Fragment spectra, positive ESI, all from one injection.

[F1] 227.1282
mz=79.0545 rel=18 assignment=C6H7+
mz=81.0702 rel=16 assignment=C6H9+
mz=83.0493 rel=13 assignment=C5H7O+
mz=83.0857 rel=15 assignment=C6H11+
mz=93.0700 rel=22 assignment=C7H9+
mz=95.0856 rel=9 assignment=C7H11+
mz=97.0649 rel=6 assignment=C6H9O+
mz=97.1013 rel=48 assignment=C7H13+
mz=99.0441 rel=8 assignment=C5H7O2+
mz=107.0856 rel=27 assignment=C8H11+
mz=109.1013 rel=26 assignment=C8H13+
mz=111.0442 rel=16 assignment=C6H7O2+
mz=111.0805 rel=9 assignment=C7H11O+
mz=117.0700 rel=5 assignment=C9H9+
mz=121.1011 rel=11 assignment=C9H13+
mz=123.0805 rel=9 assignment=C8H11O+
mz=125.0962 rel=65 assignment=C8H13O+
mz=131.0858 rel=7 assignment=C10H11+
mz=133.1013 rel=5
mz=135.0806 rel=11 assignment=C9H11O+
mz=135.1168 rel=13 assignment=C10H15+
mz=145.1013 rel=7 assignment=C11H13+
mz=149.0962 rel=12 assignment=C10H13O+
mz=151.1119 rel=10 assignment=C10H15O+
mz=153.0913 rel=6 assignment=C9H13O2+
mz=153.1275 rel=33 assignment=C10H17O+
mz=157.1015 rel=5
mz=163.1119 rel=13 assignment=C11H15O+
mz=167.0706 rel=8 assignment=C9H11O3+
mz=171.1017 rel=9 assignment=C9H15O3+
mz=171.1167 rel=5
mz=181.1226 rel=13 assignment=C11H17O2+
mz=189.1123 rel=30 assignment=C9H17O4+
mz=209.1538 rel=6
mz=213.1121 rel=9 assignment=C11H17O4+
mz=227.1278 rel=100 assignment=C12H19O4+ (precursor)
ID: The ion is C12H19O4+. May be an in-source fragment. Eluted at 4.1 min.

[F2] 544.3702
mz=87.0442 rel=2
mz=89.0598 rel=5 assignment=C4H9O2+
mz=99.0805 rel=2
mz=101.0598 rel=7 assignment=C5H9O2+
mz=103.0391 rel=29 assignment=C4H7O3+
mz=103.0754 rel=25 assignment=C5H11O2+
mz=115.0755 rel=6 assignment=C6H11O2+
mz=117.0547 rel=100 assignment=C5H9O3+
mz=117.0911 rel=23 assignment=C6H13O2+
mz=131.0704 rel=19 assignment=C6H11O3+
mz=147.1018 rel=2
mz=161.0811 rel=5 assignment=C7H13O4+
mz=161.1174 rel=8 assignment=C8H17O3+
mz=175.0970 rel=5 assignment=C8H15O4+
mz=175.1331 rel=8 assignment=C9H19O3+
mz=219.1228 rel=3
mz=219.1581 rel=4
mz=527.3409 rel=2
ID: Ion C25H54NO11+, likely [M+NH4]+ of C25H50O11; structure open. Likely class: Carboxylic acids and derivatives. Eluted at 4.2 min.

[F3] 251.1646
mz=81.0701 rel=36 assignment=C6H9+
mz=85.0650 rel=42 assignment=C5H9O+
mz=93.0700 rel=64 assignment=C7H9+
mz=95.0492 rel=30 assignment=C6H7O+
mz=95.0857 rel=48 assignment=C7H11+
mz=97.0649 rel=21 assignment=C6H9O+
mz=99.0442 rel=78 assignment=C5H7O2+
mz=105.0700 rel=42 assignment=C8H9+
mz=107.0857 rel=51 assignment=C8H11+
mz=109.0649 rel=75 assignment=C7H9O+
mz=109.1013 rel=25 assignment=C8H13+
mz=111.0805 rel=40 assignment=C7H11O+
mz=119.0857 rel=33 assignment=C9H11+
mz=121.0650 rel=25 assignment=C8H9O+
mz=121.1014 rel=26 assignment=C9H13+
mz=123.0805 rel=74 assignment=C8H11O+
mz=125.0962 rel=97 assignment=C8H13O+
mz=131.0858 rel=20 assignment=C10H11+
mz=133.1013 rel=47
mz=135.0806 rel=56 assignment=C9H11O+
mz=135.1168 rel=17 assignment=C10H15+
mz=145.1014 rel=25 assignment=C11H13+
mz=147.1169 rel=38 assignment=C11H15+
mz=149.0963 rel=36 assignment=C10H13O+
mz=149.1328 rel=25 assignment=C11H17+
mz=151.1120 rel=37 assignment=C10H15O+
mz=157.1015 rel=30 assignment=C12H13+
mz=163.1118 rel=17 assignment=C11H15O+
mz=169.1225 rel=17 assignment=C10H17O2+
mz=173.1326 rel=30 assignment=C13H17+
mz=175.1120 rel=100 assignment=C12H15O+
mz=191.1431 rel=44 assignment=C13H19O+
mz=193.1225 rel=26 assignment=C12H17O2+
mz=215.1432 rel=34 assignment=C15H19O+
mz=233.1539 rel=67 assignment=C15H21O2+
mz=251.1640 rel=81 assignment=C15H23O3+ (precursor)
ID: Ion C15H23O3+, likely [M+H]+ of C15H22O3; structure open. Eluted at 4.2 min.

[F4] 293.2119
mz=79.0544 rel=18 assignment=C6H7+
mz=81.0701 rel=31 assignment=C6H9+
mz=85.0650 rel=13 assignment=C5H9O+
mz=91.0541 rel=14 assignment=C7H7+
mz=93.0700 rel=36 assignment=C7H9+
mz=95.0492 rel=25 assignment=C6H7O+
mz=95.0856 rel=41 assignment=C7H11+
mz=99.0442 rel=23 assignment=C5H7O2+
mz=99.0806 rel=17 assignment=C6H11O+
mz=105.0700 rel=25 assignment=C8H9+
mz=107.0856 rel=37 assignment=C8H11+
mz=109.0649 rel=21 assignment=C7H9O+
mz=109.1012 rel=27 assignment=C8H13+
mz=119.0856 rel=33 assignment=C9H11+
mz=121.1013 rel=24 assignment=C9H13+
mz=123.0804 rel=31 assignment=C8H11O+
mz=125.0962 rel=30 assignment=C8H13O+
mz=127.1119 rel=22 assignment=C8H15O+
mz=131.0856 rel=17 assignment=C10H11+
mz=133.1013 rel=30
mz=135.0804 rel=17 assignment=C9H11O+
mz=135.1169 rel=20 assignment=C10H15+
mz=137.0962 rel=25 assignment=C9H13O+
mz=145.1013 rel=25 assignment=C11H13+
mz=147.1169 rel=28 assignment=C11H15+
mz=149.0962 rel=32 assignment=C10H13O+
mz=151.1119 rel=55 assignment=C10H15O+
mz=153.0912 rel=14 assignment=C9H13O2+
mz=159.1169 rel=20 assignment=C12H15+
mz=163.1118 rel=19 assignment=C11H15O+
mz=165.1275 rel=28 assignment=C11H17O+
mz=177.1276 rel=15 assignment=C12H17O+
mz=189.1276 rel=16 assignment=C13H17O+
mz=257.1901 rel=15 assignment=C18H25O+
mz=275.2008 rel=55 assignment=C18H27O2+
mz=293.2113 rel=100 assignment=C18H29O3+ (precursor)
ID: The ion is C18H29O3+. Eluted at 4.2 min.

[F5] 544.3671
mz=81.0701 rel=6 assignment=C6H9+
mz=83.0493 rel=5 assignment=C5H7O+
mz=83.0856 rel=5 assignment=C6H11+
mz=85.0650 rel=5 assignment=C5H9O+
mz=87.0443 rel=10 assignment=C4H7O2+
mz=89.0599 rel=25 assignment=C4H9O2+
mz=93.0701 rel=5 assignment=C7H9+
mz=95.0493 rel=6 assignment=C6H7O+
mz=97.0648 rel=7 assignment=C6H9O+
mz=99.0443 rel=8 assignment=C5H7O2+
mz=99.0805 rel=6 assignment=C6H11O+
mz=101.0598 rel=28 assignment=C5H9O2+
mz=101.0963 rel=4 assignment=C6H13O+
mz=103.0391 rel=50 assignment=C4H7O3+
mz=103.0755 rel=81 assignment=C5H11O2+
mz=107.0856 rel=7 assignment=C8H11+
mz=109.0649 rel=8 assignment=C7H9O+
mz=109.1014 rel=4
mz=115.0756 rel=20 assignment=C6H11O2+
mz=117.0547 rel=100 assignment=C5H9O3+
mz=117.0911 rel=42 assignment=C6H13O2+
mz=123.0805 rel=5 assignment=C8H11O+
mz=125.0962 rel=11 assignment=C8H13O+
mz=127.0756 rel=5 assignment=C7H11O2+
mz=131.0704 rel=29 assignment=C6H11O3+
mz=133.0863 rel=9
mz=133.1013 rel=4
mz=143.1068 rel=5 assignment=C8H15O2+
mz=147.1017 rel=7 assignment=C7H15O3+
mz=153.0910 rel=5 assignment=C9H13O2+
mz=161.0810 rel=6 assignment=C7H13O4+
mz=161.1176 rel=26 assignment=C8H17O3+
mz=175.0964 rel=8 assignment=C8H15O4+
mz=175.1330 rel=12 assignment=C9H19O3+
mz=219.1593 rel=10 assignment=C11H23O4+
mz=233.1753 rel=4
ID: Ion C25H54NO11+, likely [M+NH4]+ of C25H50O11; structure open. Likely class: Carboxylic acids and derivatives. Eluted at 4.2 min.

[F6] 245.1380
mz=79.0545 rel=10 assignment=C6H7+
mz=81.0702 rel=11 assignment=C6H9+
mz=83.0494 rel=3
mz=83.0858 rel=30 assignment=C6H11+
mz=91.0543 rel=3
mz=93.0700 rel=7 assignment=C7H9+
mz=97.1013 rel=100 assignment=C7H13+
mz=105.0700 rel=3
mz=107.0856 rel=27 assignment=C8H11+
mz=109.1012 rel=4 assignment=C8H13+
mz=111.0800 rel=3 assignment=C7H11O+
mz=117.0702 rel=3
mz=125.0962 rel=99 assignment=C8H13O+
mz=135.0807 rel=11 assignment=C9H11O+
mz=143.1068 rel=5
mz=145.1012 rel=3
mz=153.0912 rel=7 assignment=C9H13O2+
mz=157.1014 rel=3
mz=171.1019 rel=13 assignment=C9H15O3+
mz=185.1321 rel=2
mz=189.1123 rel=59 assignment=C9H17O4+
mz=227.1254 rel=3
mz=245.1378 rel=47 assignment=C12H21O5+ (precursor)
ID: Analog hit: Diethyl 2-methyl-3-oxosuccinate | CCOC(=O)C(=O)C(C)C(=O)OCC | [M+H]+ | delta +42.0470 | +C3H6. Ion C12H21O5+, neutral C12H20O5. The formula is firmer than the structure. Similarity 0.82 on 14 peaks. Eluted at 4.3 min.

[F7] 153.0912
mz=79.0545 rel=68 assignment=C6H7+
mz=81.0701 rel=21 assignment=C6H9+
mz=83.0493 rel=4
mz=83.0857 rel=5 assignment=C6H11+
mz=85.0287 rel=3
mz=91.0543 rel=12 assignment=C7H7+
mz=93.0700 rel=58 assignment=C7H9+
mz=95.0492 rel=6 assignment=C6H7O+
mz=95.0856 rel=2
mz=97.0649 rel=2
mz=97.1013 rel=11 assignment=C7H13+
mz=105.0702 rel=3
mz=107.0493 rel=2
mz=107.0856 rel=100 assignment=C8H11+
mz=109.0649 rel=20 assignment=C7H9O+
mz=111.0443 rel=5 assignment=C6H7O2+
mz=111.0805 rel=58 assignment=C7H11O+
mz=117.0699 rel=12 assignment=C9H9+
mz=125.0599 rel=3
mz=125.0962 rel=84 assignment=C8H13O+
mz=135.0805 rel=66 assignment=C9H11O+
mz=153.0911 rel=83 assignment=C9H13O2+ (precursor)
ID: The ion is C9H13O2+. Eluted at 4.3 min.

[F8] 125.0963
mz=79.0545 rel=15 assignment=C6H7+
mz=81.0701 rel=23 assignment=C6H9+
mz=83.0494 rel=9 assignment=C5H7O+
mz=83.0858 rel=4 assignment=C6H11+
mz=91.0543 rel=3 assignment=C7H7+
mz=95.0855 rel=1 assignment=C7H11+
mz=97.0649 rel=2 assignment=C6H9O+
mz=97.1013 rel=22 assignment=C7H13+
mz=105.0701 rel=2
mz=107.0856 rel=16 assignment=C8H11+
mz=109.0649 rel=1 assignment=C7H9O+
mz=125.0962 rel=100 assignment=C8H13O+ (precursor)
ID: The ion is C8H13O+. Eluted at 4.3 min.

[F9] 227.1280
mz=79.0545 rel=11 assignment=C6H7+
mz=81.0701 rel=9 assignment=C6H9+
mz=83.0493 rel=3 assignment=C5H7O+
mz=83.0857 rel=10 assignment=C6H11+
mz=85.0651 rel=1
mz=91.0542 rel=2
mz=93.0700 rel=9 assignment=C7H9+
mz=95.0856 rel=2 assignment=C7H11+
mz=97.0648 rel=2 assignment=C6H9O+
mz=97.1013 rel=42 assignment=C7H13+
mz=105.0700 rel=1
mz=107.0856 rel=16 assignment=C8H11+
mz=109.0649 rel=1
mz=109.1013 rel=8 assignment=C8H13+
mz=111.0805 rel=2
mz=117.0698 rel=3 assignment=C9H9+
mz=119.0856 rel=2
mz=121.0649 rel=1
mz=121.1013 rel=8 assignment=C9H13+
mz=123.0809 rel=2 assignment=C8H11O+
mz=125.0962 rel=53 assignment=C8H13O+
mz=131.0852 rel=1
mz=135.0805 rel=8 assignment=C9H11O+
mz=135.1167 rel=3 assignment=C10H15+
mz=139.1121 rel=2 assignment=C9H15O+
mz=143.1068 rel=3 assignment=C8H15O2+
mz=145.1010 rel=2 assignment=C11H13+
mz=151.1118 rel=2
mz=153.0910 rel=5 assignment=C9H13O2+
mz=163.1118 rel=2 assignment=C11H15O+
mz=167.0704 rel=2
mz=171.1019 rel=9 assignment=C9H15O3+
mz=189.1123 rel=29 assignment=C9H17O4+
mz=209.1541 rel=1
mz=227.1280 rel=100 assignment=C12H19O4+ (precursor)
ID: The ion is C12H19O4+. May be an in-source fragment. Eluted at 4.3 min.

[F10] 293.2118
mz=81.0702 rel=49 assignment=C6H9+
mz=91.0543 rel=27 assignment=C7H7+
mz=93.0701 rel=61 assignment=C7H9+
mz=95.0494 rel=35 assignment=C6H7O+
mz=95.0857 rel=69 assignment=C7H11+
mz=99.0442 rel=78 assignment=C5H7O2+
mz=99.0805 rel=34 assignment=C6H11O+
mz=105.0700 rel=45 assignment=C8H9+
mz=107.0857 rel=72 assignment=C8H11+
mz=109.0648 rel=46 assignment=C7H9O+
mz=109.1013 rel=58 assignment=C8H13+
mz=111.0806 rel=30 assignment=C7H11O+
mz=119.0857 rel=52 assignment=C9H11+
mz=121.1013 rel=45 assignment=C9H13+
mz=123.0805 rel=86 assignment=C8H11O+
mz=125.0962 rel=50 assignment=C8H13O+
mz=127.1118 rel=55 assignment=C8H15O+
mz=131.0855 rel=33 assignment=C10H11+
mz=133.1013 rel=54
mz=135.0807 rel=47 assignment=C9H11O+
mz=135.1169 rel=34 assignment=C10H15+
mz=137.0964 rel=40 assignment=C9H13O+
mz=139.0755 rel=28 assignment=C8H11O2+
mz=145.1015 rel=38 assignment=C11H13+
mz=147.1170 rel=54 assignment=C11H15+
mz=149.0964 rel=64 assignment=C10H13O+
mz=151.1118 rel=50 assignment=C10H15O+
mz=155.1069 rel=28 assignment=C9H15O2+
mz=159.1169 rel=36 assignment=C12H15+
mz=163.1122 rel=33 assignment=C11H15O+
mz=165.1277 rel=46 assignment=C11H17O+
mz=177.1277 rel=31 assignment=C12H17O+
mz=189.1276 rel=52 assignment=C13H17O+
mz=257.1902 rel=31 assignment=C18H25O+
mz=275.2008 rel=89 assignment=C18H27O2+
mz=293.2114 rel=100 assignment=C18H29O3+ (precursor)
ID: The ion is C18H29O3+. Eluted at 4.4 min.

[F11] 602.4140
mz=85.0650 rel=3
mz=87.0443 rel=3
mz=87.0805 rel=3
mz=89.0599 rel=10 assignment=C4H9O2+
mz=101.0599 rel=8 assignment=C5H9O2+
mz=103.0391 rel=3
mz=103.0755 rel=43 assignment=C5H11O2+
mz=115.0756 rel=4
mz=117.0547 rel=81 assignment=C5H9O3+
mz=117.0911 rel=7 assignment=C6H13O2+
mz=131.0704 rel=100 assignment=C6H11O3+
mz=147.1017 rel=9 assignment=C7H15O3+
mz=161.1175 rel=8 assignment=C8H17O3+
mz=175.0968 rel=6 assignment=C8H15O4+
mz=175.1329 rel=2
mz=189.1121 rel=3
mz=205.1438 rel=4 assignment=C10H21O4+
mz=219.1594 rel=3
mz=233.1384 rel=3
ID: Ion C28H60NO12+, likely [M+NH4]+ of C28H56O12; structure open. Eluted at 4.4 min.

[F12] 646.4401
mz=85.0650 rel=3
mz=87.0442 rel=3
mz=87.0807 rel=2
mz=89.0598 rel=18 assignment=C4H9O2+
mz=101.0598 rel=10 assignment=C5H9O2+
mz=103.0392 rel=5 assignment=C4H7O3+
mz=103.0754 rel=31 assignment=C5H11O2+
mz=115.0755 rel=4
mz=117.0547 rel=100 assignment=C5H9O3+
mz=117.0910 rel=5 assignment=C6H13O2+
mz=131.0704 rel=61 assignment=C6H11O3+
mz=133.0860 rel=3
mz=147.1017 rel=9 assignment=C7H15O3+
mz=161.1172 rel=6 assignment=C8H17O3+
mz=175.0969 rel=6 assignment=C8H15O4+
mz=205.1430 rel=3
ID: Ion C30H64NO13+, likely [M+NH4]+ of C30H60O13; structure open. Likely class: Carboxylic acids and derivatives. Eluted at 4.4 min.

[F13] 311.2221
mz=79.0553 rel=15
mz=81.0337 rel=10 assignment=C5H5O+
mz=81.0701 rel=22 assignment=C6H9+
mz=83.0494 rel=11 assignment=C5H7O+
mz=83.0857 rel=18 assignment=C6H11+
mz=91.0543 rel=12 assignment=C7H7+
mz=93.0700 rel=21 assignment=C7H9+
mz=95.0492 rel=19 assignment=C6H7O+
mz=95.0856 rel=26 assignment=C7H11+
mz=97.1013 rel=17 assignment=C7H13+
mz=99.0805 rel=27 assignment=C6H11O+
mz=105.0700 rel=11 assignment=C8H9+
mz=107.0856 rel=19 assignment=C8H11+
mz=109.1013 rel=33 assignment=C8H13+
mz=111.0805 rel=10 assignment=C7H11O+
mz=119.0856 rel=16 assignment=C9H11+
mz=121.1013 rel=12 assignment=C9H13+
mz=125.0962 rel=22 assignment=C8H13O+
mz=131.0856 rel=9 assignment=C10H11+
mz=133.1013 rel=15
mz=135.1169 rel=9 assignment=C10H15+
mz=137.0962 rel=11 assignment=C9H13O+
mz=139.1118 rel=43 assignment=C9H15O+
mz=145.1013 rel=8 assignment=C11H13+
mz=149.0963 rel=12 assignment=C10H13O+
mz=151.1119 rel=29 assignment=C10H15O+
mz=155.1068 rel=11 assignment=C9H15O2+
mz=159.1169 rel=8 assignment=C12H15+
mz=161.0962 rel=10 assignment=C11H13O+
mz=163.1118 rel=25 assignment=C11H15O+
mz=173.1182 rel=11 assignment=C9H17O3+
mz=177.1274 rel=14 assignment=C12H17O+
mz=195.1378 rel=11 assignment=C12H19O2+
mz=275.2007 rel=31 assignment=C18H27O2+
mz=293.2112 rel=100 assignment=C18H29O3+
mz=311.2212 rel=18 assignment=C18H31O4+ (precursor)
ID: The ion is C18H31O4+. Eluted at 4.4 min.

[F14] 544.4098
mz=81.0701 rel=4
mz=83.0492 rel=3
mz=85.0652 rel=4 assignment=C5H9O+
mz=87.0444 rel=5 assignment=C4H7O2+
mz=87.0805 rel=3
mz=89.0599 rel=7 assignment=C4H9O2+
mz=93.0701 rel=4 assignment=C7H9+
mz=95.0491 rel=4 assignment=C6H7O+
mz=95.0857 rel=5 assignment=C7H11+
mz=97.0650 rel=7 assignment=C6H9O+
mz=99.0439 rel=7 assignment=C5H7O2+
mz=99.0807 rel=8 assignment=C6H11O+
mz=101.0598 rel=19 assignment=C5H9O2+
mz=101.0962 rel=6 assignment=C6H13O+
mz=103.0393 rel=7 assignment=C4H7O3+
mz=103.0755 rel=100 assignment=C5H11O2+
mz=107.0856 rel=7 assignment=C8H11+
mz=109.0649 rel=5 assignment=C7H9O+
mz=115.0755 rel=24 assignment=C6H11O2+
mz=117.0549 rel=11 assignment=C5H9O3+
mz=117.0911 rel=73 assignment=C6H13O2+
mz=123.0806 rel=6 assignment=C8H11O+
mz=125.0961 rel=7 assignment=C8H13O+
mz=127.0755 rel=4
mz=131.0705 rel=19 assignment=C6H11O3+
mz=133.1013 rel=3
mz=143.1066 rel=6 assignment=C8H15O2+
mz=145.0862 rel=8 assignment=C7H13O3+
mz=161.1173 rel=37 assignment=C8H17O3+
mz=175.1331 rel=24 assignment=C9H19O3+
mz=219.1594 rel=15 assignment=C11H23O4+
mz=233.1750 rel=11 assignment=C12H25O4+
mz=277.2009 rel=4
mz=302.1574 rel=7
mz=447.3480 rel=5
mz=527.3803 rel=7 assignment=C26H55O10+
ID: Ion C26H58NO10+, likely [M+NH4]+ of C26H54O10; structure open. Eluted at 4.4 min.
Structure candidates for C26H54O10 [M+NH4]+, most likely first: 0.15 CC(O)COC(C)COC(C)COC(C)COC(C)COC(C)COC(C)COC(C)COCCO (in silico) | 0.05 CCOCC(O)COC(C)COC(C)COC(C)COC(C)COC(C)COC(C)COC(C)CO | 0.05 CC(CO)OCC(C)OCC(C)OCC(C)OCC(C)OCC(C)OCC(C)OCC(C)OCCO (in silico) | 0.75 not listed

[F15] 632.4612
mz=75.0443 rel=5 assignment=C3H7O2+
mz=81.0700 rel=4 assignment=C6H9+
mz=83.0495 rel=3
mz=83.0860 rel=3
mz=85.0650 rel=4 assignment=C5H9O+
mz=87.0443 rel=14 assignment=C4H7O2+
mz=87.0807 rel=5 assignment=C5H11O+
mz=89.0599 rel=100 assignment=C4H9O2+
mz=93.0702 rel=3
mz=95.0493 rel=5 assignment=C6H7O+
mz=95.0858 rel=4 assignment=C7H11+
mz=97.0648 rel=5 assignment=C6H9O+
mz=99.0441 rel=5 assignment=C5H7O2+
mz=99.0805 rel=6 assignment=C6H11O+
mz=101.0598 rel=29 assignment=C5H9O2+
mz=101.0964 rel=4
mz=103.0391 rel=11 assignment=C4H7O3+
mz=103.0755 rel=78 assignment=C5H11O2+
mz=105.0704 rel=3
mz=107.0858 rel=3
mz=115.0755 rel=20 assignment=C6H11O2+
mz=117.0548 rel=11 assignment=C5H9O3+
mz=117.0911 rel=27 assignment=C6H13O2+
mz=131.0701 rel=8 assignment=C6H11O3+
mz=133.0860 rel=25
mz=143.1066 rel=5 assignment=C8H15O2+
mz=145.0863 rel=5 assignment=C7H13O3+
mz=147.1017 rel=34 assignment=C7H15O3+
mz=149.0963 rel=3
mz=161.1174 rel=19 assignment=C8H17O3+
mz=173.1176 rel=3
mz=175.1338 rel=8 assignment=C9H19O3+
mz=191.1281 rel=6 assignment=C9H19O4+
mz=205.1429 rel=11 assignment=C10H21O4+
mz=219.1594 rel=6 assignment=C11H23O4+
mz=447.3439 rel=3
ID: Ion C30H66NO12+, likely [M+NH4]+ of C30H62O12; structure open. Eluted at 4.4 min.

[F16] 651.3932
mz=89.0598 rel=1 assignment=C4H9O2+
mz=309.1677 rel=1
mz=535.3449 rel=1 assignment=C25H52NaO10+
mz=579.3717 rel=16 assignment=C27H56NaO11+
mz=593.3885 rel=16
mz=651.3932 rel=100 assignment=C30H60NaO13+ (precursor)
ID: Ion C30H60NaO13+, likely [M+Na]+ of C30H60O13; structure open. Likely class: Carboxylic acids and derivatives. This ion alone may not settle the call. Eluted at 4.4 min.

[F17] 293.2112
mz=79.0545 rel=6 assignment=C6H7+
mz=81.0701 rel=11 assignment=C6H9+
mz=83.0856 rel=4 assignment=C6H11+
mz=91.0544 rel=6 assignment=C7H7+
mz=93.0700 rel=12 assignment=C7H9+
mz=95.0492 rel=24 assignment=C6H7O+
mz=95.0856 rel=14 assignment=C7H11+
mz=99.0805 rel=8 assignment=C6H11O+
mz=105.0700 rel=7 assignment=C8H9+
mz=107.0856 rel=11 assignment=C8H11+
mz=109.0649 rel=6 assignment=C7H9O+
mz=109.1013 rel=10 assignment=C8H13+
mz=111.0807 rel=4 assignment=C7H11O+
mz=119.0857 rel=9 assignment=C9H11+
mz=121.0651 rel=4 assignment=C8H9O+
mz=121.1013 rel=8 assignment=C9H13+
mz=123.0805 rel=9 assignment=C8H11O+
mz=125.0962 rel=6 assignment=C8H13O+
mz=127.1118 rel=7 assignment=C8H15O+
mz=131.0856 rel=6 assignment=C10H11+
mz=133.1012 rel=7
mz=135.0807 rel=5 assignment=C9H11O+
mz=135.1169 rel=5 assignment=C10H15+
mz=137.0962 rel=8 assignment=C9H13O+
mz=145.1013 rel=7 assignment=C11H13+
mz=147.1169 rel=6 assignment=C11H15+
mz=149.0962 rel=14 assignment=C10H13O+
mz=151.1119 rel=35 assignment=C10H15O+
mz=155.1067 rel=4 assignment=C9H15O2+
mz=159.1171 rel=7 assignment=C12H15+
mz=163.1117 rel=11 assignment=C11H15O+
mz=165.1275 rel=9 assignment=C11H17O+
mz=177.1276 rel=7 assignment=C12H17O+
mz=223.1332 rel=6 assignment=C13H19O3+
mz=275.2003 rel=14 assignment=C18H27O2+
mz=293.2108 rel=100 assignment=C18H29O3+ (precursor)
ID: The ion is C18H29O3+. Eluted at 4.5 min.

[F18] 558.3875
mz=87.0443 rel=4 assignment=C4H7O2+
mz=89.0600 rel=5 assignment=C4H9O2+
mz=97.0650 rel=3
mz=99.0807 rel=3
mz=101.0599 rel=7 assignment=C5H9O2+
mz=101.0964 rel=3
mz=103.0755 rel=10 assignment=C5H11O2+
mz=115.0756 rel=8 assignment=C6H11O2+
mz=117.0548 rel=100 assignment=C5H9O3+
mz=117.0912 rel=38 assignment=C6H13O2+
mz=131.0705 rel=33 assignment=C6H11O3+
mz=145.0860 rel=2
mz=161.1175 rel=3
mz=175.0971 rel=8 assignment=C8H15O4+
mz=175.1332 rel=14 assignment=C9H19O3+
mz=189.1122 rel=3
mz=233.1387 rel=3
mz=233.1748 rel=4
ID: Ion C26H56NO11+, likely [M+NH4]+ of C26H52O11; structure open. Eluted at 4.5 min.
Structure candidates for C26H52O11 [M+NH4]+, most likely first: 0.09 CC(O)COC(C)COC(C)COC(C)COC(C)COC(C)COC(C)COC(C)COCC(=O)O (in silico) | 0.03 CC(CO)OCC(C)OCC(C)OCC(C)OCC(C)OCC(C)OCC(C)OCC(C)OCC(=O)O (in silico) | 0.88 not listed

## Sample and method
Species named by the depositors: Homo sapiens
Acquired on: Q Exactive
Extract: ethanol
Setting: house
Material: surface swab
Title: Homechem LCMS data
MassIVE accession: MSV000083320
